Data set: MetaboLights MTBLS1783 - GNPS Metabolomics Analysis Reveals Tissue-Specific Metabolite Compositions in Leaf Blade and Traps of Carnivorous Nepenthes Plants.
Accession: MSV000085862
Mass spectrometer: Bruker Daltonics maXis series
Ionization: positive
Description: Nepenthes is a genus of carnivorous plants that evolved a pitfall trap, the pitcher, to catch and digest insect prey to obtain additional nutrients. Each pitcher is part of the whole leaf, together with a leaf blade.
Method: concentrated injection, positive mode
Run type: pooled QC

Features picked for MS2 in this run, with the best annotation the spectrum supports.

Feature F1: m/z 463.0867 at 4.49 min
287.055 100 C15H11O6+ loss of C6H8O6
288.058 18
463.087 11 C21H19O12+ (precursor)
ID: Ion formula C21H19O12+; adduct and structure open. Class: Flavonoids.
Chance of each structure: O=C(O)C1OC(Oc2cc3c(O)cc(O)cc3[o+]c2-c2ccc(O)c(O)c2)C(O)C(O)C1O as [M]+ 0.10 | O=C(O)C1OC(Oc2cc(O)c3cc(O)c(-c4ccc(O)c(O)c4)[o+]c3c2)C(O)C(O)C1O as [M]+ 0.05 | Luteolin 7-glucuronide, O=C(O)C1OC(Oc2cc(O)c3c(=O)cc(-c4ccc(O)c(O)c4)oc3c2)C(O)C(O)C1O as [M+H]+ 0.04 | other 0.81

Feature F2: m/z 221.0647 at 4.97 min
55.017 66 C3H3O+ loss of C5H10O6
55.058 8
56.021 7
59.013 9 C2H3O2+ loss of C6H10O5
59.050 8 C3H7O+ loss of C5H6O6
73.029 97 C3H5O2+ loss of C5H8O5
74.033 11
87.044 100 C4H7O2+ loss of C4H6O5
91.038 10 C3H7O3+ loss of C5H6O4
105.054 24 C4H9O3+ loss of C4H4O4
107.072 13
125.098 8
169.054 14
207.032 11
ID: C8H13O7+; most likely C8H12O7 as [M+H]+. No structure assigned.

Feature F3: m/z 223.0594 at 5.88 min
79.055 10 C6H7+ loss of C5H4O5
91.055 10
92.032 11
93.880 11
95.062 10
134.082 10
135.078 10
137.023 30 C7H5O3+ loss of C4H6O2
150.059 10
163.039 35 C9H7O3+ loss of C2H4O2
164.042 31
168.030 10
177.053 100 C10H9O3+ loss of CH2O2
178.056 12
ID: Ion formula C11H11O5+; adduct and structure open.

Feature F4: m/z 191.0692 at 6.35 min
91.054 36 C7H7+ loss of C4H4O3
102.046 45 C8H6+•
107.049 20 C7H7O+ loss of C4H4O2
115.054 56 C9H7+ loss of C2H4O3
117.068 20
131.049 14 C9H7O+ loss of C2H4O2
145.065 48 C10H9O+ loss of CH2O2
147.044 35 C9H7O2+ loss of C2H4O
155.059 17
163.075 44 C10H11O2+ loss of CO
173.061 34
176.046 99 C10H8O3+•
177.050 14
191.070 100 C11H11O3+ (precursor)
ID: Ion formula C11H11O3+; adduct and structure open.

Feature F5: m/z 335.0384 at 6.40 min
69.033 4 C4H5O+
97.028 8 C5H5O2+
125.023 10 C6H5O3+
127.038 9
153.018 100 C7H5O4+ loss of C8H6O5
154.023 6
181.014 7
187.039 18 C11H7O3+ loss of C4H4O6
215.034 25 C12H7O4+ loss of C3H4O5
243.028 7 C13H7O5+ loss of C2H4O4
271.024 39
272.026 6
317.028 12 C15H9O8+ loss of H2O
318.033 3
ID: Ion formula C15H11O9+; adduct and structure open.

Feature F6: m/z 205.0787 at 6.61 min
104.050 3
106.065 20 C7H8N+ loss of C4H5NS
131.060 9 C8H7N2+ loss of C3H6S
136.020 5 C7H6NS+ loss of C4H7N
163.033 27 C8H7N2S+ loss of C3H6
164.040 100 C8H8N2S+•
165.043 11
205.079 9 C11H13N2S+ (precursor)
ID: C11H13N2S+; most likely C11H12N2S as [M+H]+. No structure assigned.
Chance of each structure for C11H12N2S [M+H]+: 6-methyl-2-prop-2-enylsulfanyl-1H-benzimidazole, C=CCSc1nc2ccc(C)cc2[nH]1 0.38 | 4-methyl-2-prop-2-enylsulfanyl-1H-benzimidazole, C=CCSc1nc2c(C)cccc2[nH]1 0.04 | other 0.58

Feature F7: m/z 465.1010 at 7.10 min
85.029 11 C4H5O2+
91.039 3 C3H7O3+
97.028 5 C5H5O2+
145.049 7 C6H9O4+
229.049 3 C13H9O4+
257.046 3
303.050 100 C15H11O7+ loss of C6H10O5
304.054 14
ID: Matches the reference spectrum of Hyperoside. Formula C21H20O12, ion [M+H]+, structure O=c1c(OC2OC(CO)C(O)C(O)C2O)c(-c2ccc(O)c(O)c2)oc2cc(O)cc(O)c12. The spectrum does not separate it from Isoquercitroside (O=c1c(OC2OC(C(O)CO)C(O)C2O)c(-c2ccc(O)c(O)c2)oc2cc(O)cc(O)c12). (Phenylpropanoids and polyketides / Flavonoids)

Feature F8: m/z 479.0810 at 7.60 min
71.013 7 C3H3O2+
85.028 12 C4H5O2+
99.006 3
113.023 7 C5H5O3+
141.019 3 C6H5O4+
159.029 7 C6H7O5+
285.038 3 C15H9O6+ loss of C6H10O7
303.049 100 C15H11O7+ loss of C6H8O6
304.051 15
305.056 6
ID: Level 3: C21H18O13 | [M+H]+ | Quercetin-3-O-glucuronide or isomer | O=C(O)C1OC(Oc2c(-c3ccc(O)c(O)c3)oc3cc(O)cc(O)c3c2=O)C(O)C(O)C1O. Belongs to Phenylpropanoids and polyketides > Flavonoids.

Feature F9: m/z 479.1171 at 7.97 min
69.034 3
85.028 13 C4H5O2+
127.039 6 C6H7O3+
145.050 5 C6H9O4+
274.048 8
285.040 5
302.043 15 C15H10O7+•
303.050 22 C15H11O7+ loss of C7H12O5
317.065 100 C16H13O7+ loss of C6H10O5
318.068 15
ID: Ion formula C22H23O12+; adduct and structure open. Class: Flavonoids.

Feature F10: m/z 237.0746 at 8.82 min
77.038 6 C6H5+ loss of C6H8O5
79.054 5 C6H7+ loss of C6H6O5
81.034 10 C5H5O+ loss of C7H8O4
103.054 5 C8H7+ loss of C4H6O5
107.049 11 C7H7O+ loss of C5H6O4
109.029 4
131.049 3
137.023 23 C7H5O3+ loss of C5H8O2
138.027 3
163.038 37 C9H7O3+ loss of C3H6O2
164.042 4
177.054 100 C10H9O3+ loss of C2H4O2
178.058 11
205.047 3
ID: C12H13O5+; most likely C12H12O5 as [M+H]+. No structure assigned.

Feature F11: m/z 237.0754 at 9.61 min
71.013 9 C3H3O2+ loss of C9H10O3
77.039 19 C6H5+ loss of C6H8O5
79.054 6 C6H7+ loss of C6H6O5
91.053 12 C7H7+ loss of C5H6O5
95.048 8 C6H7O+ loss of C6H6O4
107.051 7
121.066 8
135.043 16
149.059 11 C9H9O2+ loss of C3H4O3
151.039 8 C8H7O3+ loss of C4H6O2
163.037 8
177.054 100 C10H9O3+ loss of C2H4O2
178.058 13
205.052 12
ID: C12H13O5+; most likely C12H12O5 as [M+H]+. No structure assigned.

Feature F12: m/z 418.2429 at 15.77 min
55.053 16 C4H7+
55.063 11
83.048 31 C5H7O+
101.059 93 C5H9O2+
111.044 76 C6H7O2+
112.047 15
129.055 83 C6H9O3+
147.066 13 C6H11O4+
183.101 18 C10H15O3+
201.112 80 C10H17O4+
202.117 17
329.162 22
401.217 100 C20H33O8+ loss of NH3
402.222 24
ID: Ion formula C20H36NO8+; adduct and structure open.

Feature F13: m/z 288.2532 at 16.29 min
45.035 9
57.069 15 C4H9+
70.065 11 C4H8N+
71.086 11 C5H11+
79.018 4
88.075 61 C4H10NO+
89.080 8
106.086 100 C4H12NO2+ loss of C12H22O
111.042 5
135.045 10
148.913 4
227.201 21 C14H27O2+ loss of C2H7NO
229.209 6
270.243 5
ID: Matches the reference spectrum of Lauryl diethanolamide. Formula C16H33NO3, ion [M+H]+, structure CCCCCCCCCCCC(=O)N(CCO)CCO. Chain isomers are possible. Belongs to Fatty Acyls.

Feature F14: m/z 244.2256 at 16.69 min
45.052 6
57.070 34 C4H9+ loss of C10H21NO2
58.074 8
62.060 100 C2H8NO+ loss of C12H22O
62.081 4
67.053 10 C5H7+ loss of C9H23NO2
69.072 4
71.086 4 C5H11+ loss of C9H19NO2
72.092 5
95.020 4
95.087 5
97.100 4 C7H13+ loss of C7H17NO2
129.070 5
148.975 4
ID: NAE 12:0, C14H29NO2, [M+H]+; N-acylethanolamine by its class-specific fragments. The spectrum gives chain length, not branching or attachment site.

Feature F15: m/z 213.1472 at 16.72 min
55.054 40 C4H7+ loss of C8H14O3
57.070 42 C4H9+ loss of C8H12O3
93.070 10 C7H9+ loss of C5H12O3
95.085 17 C7H11+ loss of C5H10O3
105.044 15
105.069 11 C8H9+ loss of C4H12O3
107.086 12 C8H11+ loss of C4H10O3
111.044 100 C6H7O2+ loss of C6H14O
125.060 60 C7H9O2+ loss of C5H12O
135.081 21 C9H11O+ loss of C3H10O2
135.117 23 C10H15+ loss of C2H6O3
145.100 15 C11H13+ loss of CH8O3
163.111 28 C11H15O+ loss of CH6O2
195.139 14
ID: C12H21O3+; most likely C12H20O3 as [M+H]+. No structure assigned.

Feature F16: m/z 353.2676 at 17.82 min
67.054 38 C5H7+
79.054 16 C6H7+
81.069 100 C6H9+
93.070 27 C7H9+
95.086 64 C7H11+
107.085 17 C8H11+
109.102 43 C8H13+
123.117 15 C9H15+
135.117 17 C10H15+
137.131 17
149.131 26
243.212 40
261.222 81
353.268 19 C21H37O4+ (precursor)
ID: Lipid MG 18:3 (C21H36O4, [M+H]+); chains and positions are not fixed.

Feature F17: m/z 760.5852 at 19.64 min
125.000 6 C2H6O4P+
129.051 4
184.074 100
184.110 3
185.076 16
221.157 5
223.092 6
249.153 4
261.007 4
272.125 5 C9H23NO6P+
531.070 3
760.583 14 C42H83NO8P+ (precursor)
ID: Fragments are those of a phosphatidylcholine. Mass fits PC 34:1, C42H82NO8P, as [M+H]+. Sum composition; the individual chains are not resolved.

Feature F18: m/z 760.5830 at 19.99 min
71.904 4
95.086 5
104.119 3
125.001 12
125.094 4
151.145 4
163.012 3
184.073 100 C5H15NO4P+
185.075 19
718.980 3
760.594 17
ID: phosphatidylcholine; PC 34:1; C42H82NO8P; [M+H]+.

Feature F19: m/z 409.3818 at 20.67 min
76.063 18
81.069 16 C6H9+
95.085 100 C7H11+
96.088 13
109.101 50 C8H13+
111.117 17 C8H15+
135.117 13 C10H15+
137.131 33 C10H17+
138.136 24
147.116 22 C11H15+
183.048 14
271.242 17 C20H31+ loss of C10H18
335.166 13
409.384 36 C30H49+ (precursor)
ID: Ion formula C30H49+; adduct and structure open.

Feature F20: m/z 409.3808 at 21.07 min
67.052 9
69.070 9 C5H9+
81.069 14
95.085 75 C7H11+
96.090 9
107.085 32 C8H11+
109.100 15
111.091 9
123.114 10
137.132 100 C10H17+
147.116 13 C11H15+
151.146 9
177.167 13
409.379 23 C30H49+ (precursor)
ID: Ion formula C30H49+; adduct and structure open.

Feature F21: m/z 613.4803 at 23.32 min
81.069 22 C6H9+
93.070 24 C7H9+
95.085 40 C7H11+
107.085 23 C8H11+
109.101 25 C8H13+
119.085 21 C9H11+
121.101 22 C9H13+
123.116 20 C9H15+
131.086 14 C10H11+
135.116 17 C10H15+
147.116 14 C11H15+
149.132 15 C11H17+
161.132 18 C12H17+
613.484 100 C39H65O5+ (precursor)
ID: C39H65O5+; most likely C39H64O5 as [M+H]+. No structure assigned. Class: Glycerolipids.

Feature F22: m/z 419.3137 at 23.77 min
45.033 9 C2H5O+
55.053 9 C4H7+
57.071 25
71.085 32 C5H11+
83.082 8
85.101 21 C6H13+
95.084 13
109.101 10 C8H13+
127.146 16
149.023 100 C8H5O3+
150.028 14
151.085 8
155.009 12
281.223 10
ID: C26H43O4+; most likely C26H42O4 as [M+H]+. No structure assigned. Class: Benzene and substituted derivatives.
Chance of each structure for C26H42O4 [M+H]+: Diisononyl phthalate, CC(C)CCCCCCOC(=O)c1ccccc1C(=O)OCCCCCCC(C)C 0.18 | Octyl decyl phthalate, CCCCCCCCCCOC(=O)c1ccccc1C(=O)OCCCCCCCC 0.06 | Bis(3,5,5-trimethylhexyl) phthalate, CC(CCOC(=O)c1ccccc1C(=O)OCCC(C)CC(C)(C)C)CC(C)(C)C 0.03 | bis(3,4,4-trimethylhexyl) benzene-1,2-dicarboxylate, CCC(C)(C)C(C)CCOC(=O)c1ccccc1C(=O)OCCC(C)C(C)(C)CC 0.03 | other 0.70

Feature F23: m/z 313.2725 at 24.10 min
55.053 19 C4H7+
57.034 24 C3H5O+
57.070 100 C4H9+
69.069 11 C5H9+
71.086 39 C5H11+
81.070 9 C6H9+
83.086 17 C6H11+
85.102 10
85.117 9
95.085 19 C7H11+
97.101 12 C7H13+
109.102 11 C8H13+
257.252 16
313.273 58 C19H37O3+ (precursor)
ID: Ion formula C19H37O3+; adduct and structure open. Class: Glycerolipids.

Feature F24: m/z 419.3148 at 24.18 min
57.070 34 C4H9+
69.068 12
71.086 27 C5H11+
85.101 23 C6H13+
127.149 9 C9H19+
137.061 16
147.117 9 C11H15+
149.023 100 C8H5O3+
150.026 9
165.162 10
181.101 9 C14H13+
184.125 9
201.170 10
215.177 9
ID: Ion formula C26H43O4+; adduct and structure open. Class: Benzene and substituted derivatives.
Chance of each structure for C26H42O4 [M+H]+: Maxacalcitol, C=C1C(=CC=C2CCCC3(C)C2CCC3C(C)OCCC(C)(C)O)CC(O)CC1O 0.07 | Diisononyl phthalate, CC(C)CCCCCCOC(=O)c1ccccc1C(=O)OCCCCCCC(C)C 0.05 | other 0.88

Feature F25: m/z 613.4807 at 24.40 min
67.054 12 C5H7+
79.054 13 C6H7+
81.070 17 C6H9+
93.069 12 C7H9+
95.086 26 C7H11+
107.086 15 C8H11+
109.101 20 C8H13+
121.101 9 C9H13+
133.100 12
135.117 11 C10H15+
145.102 10 C11H13+
147.117 13 C11H15+
259.207 9
613.484 100 C39H65O5+ (precursor)
ID: C39H65O5+; most likely C39H64O5 as [M+H]+. No structure assigned. Class: Glycerolipids.

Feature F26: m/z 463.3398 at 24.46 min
57.070 19 C4H9+
69.069 31 C5H9+
95.084 18 C7H11+
97.100 19 C7H13+
139.038 24 C7H7O3+
153.053 42
156.200 16
167.071 16 C9H11O3+
171.138 100 C10H19O2+
181.050 45 C9H9O4+
187.109 16
195.064 19 C10H11O4+
417.337 17 C27H45O3+ loss of CH2O2
443.352 19
ID: Ion formula C28H47O5+; adduct and structure open.

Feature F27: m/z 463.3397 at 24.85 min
55.054 28 C4H7+
69.070 51 C5H9+
83.086 39 C6H11+
97.101 49 C7H13+
99.045 20 C5H7O2+
111.118 30
125.130 35
139.039 86 C7H7O3+
153.054 63 C8H9O3+
153.166 22
181.050 100 C9H9O4+
237.113 20
435.344 42
445.332 28 C28H45O4+ loss of H2O
ID: Ion formula C28H47O5+; adduct and structure open.

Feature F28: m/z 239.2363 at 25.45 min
55.055 37 C4H7+ loss of C12H24O
56.961 8
57.070 100 C4H9+ loss of C12H22O
67.054 30 C5H7+ loss of C11H24O
71.086 38 C5H11+ loss of C11H20O
72.090 10
73.023 9
81.070 15 C6H9+ loss of C10H22O
83.085 33 C6H11+ loss of C10H20O
85.102 12 C6H13+ loss of C10H18O
95.086 36 C7H11+ loss of C9H20O
96.088 9
97.064 9 C6H9O+ loss of C10H22
105.033 16
ID: Ion formula C16H31O+; adduct and structure open. Class: Fatty Acyls.

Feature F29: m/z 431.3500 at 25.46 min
57.069 25 C4H9+
69.070 11 C5H9+
83.085 14 C6H11+
85.102 14 C6H13+
93.070 15 C7H9+
109.099 14
124.084 13
137.060 20 C8H9O2+
151.074 56
165.054 26 C9H9O3+
167.070 100 C9H11O3+
221.115 12
235.132 13 C14H19O3+ loss of C14H28
413.344 12
ID: Ion formula C28H47O3+; adduct and structure open.

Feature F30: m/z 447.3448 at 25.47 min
69.069 17 C5H9+
83.085 14 C6H11+
109.064 8
137.060 14 C8H9O2+
151.075 28 C9H11O2+
165.054 10 C9H9O3+
165.090 17 C10H13O2+
167.070 100 C9H11O3+
168.075 9
193.085 11 C11H13O3+
205.084 8
207.101 9 C12H15O3+
429.339 16
447.345 38 C28H47O4+ (precursor)
ID: Ion formula C28H47O4+; adduct and structure open.

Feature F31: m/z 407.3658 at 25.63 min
93.069 34 C7H9+
95.086 65 C7H11+
107.085 87 C8H11+
109.102 82 C8H13+
121.102 71 C9H13+
135.117 50 C10H15+
137.132 53 C10H17+
145.099 37
149.131 33 C11H17+
159.115 47
161.132 34 C12H17+
203.180 49
217.193 45
407.369 100 C30H47+ (precursor)
ID: Ion formula C30H47+; adduct and structure open.

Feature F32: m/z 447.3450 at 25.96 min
57.070 7 C4H9+
69.070 18 C5H9+
83.086 13 C6H11+
97.100 10 C7H13+
137.059 16 C8H9O2+
151.075 30 C9H11O2+
165.054 14 C9H9O3+
167.070 100 C9H11O3+
168.073 8
193.086 7 C11H13O3+
205.085 11 C12H13O3+
207.102 10 C12H15O3+
429.336 12 C28H45O3+ loss of H2O
447.347 29 C28H47O4+ (precursor)
ID: Ion formula C28H47O4+; adduct and structure open.

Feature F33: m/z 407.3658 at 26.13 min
81.070 29 C6H9+
93.069 24 C7H9+
95.085 56 C7H11+
105.069 26 C8H9+
107.086 37 C8H11+
109.101 32 C8H13+
119.085 31 C9H11+
121.101 28 C9H13+
135.117 19 C10H15+
147.115 22
149.132 19 C11H17+
189.163 23 C14H21+
203.178 31 C15H23+
407.367 100 C30H47+ (precursor)
ID: Ion formula C30H47+; adduct and structure open.
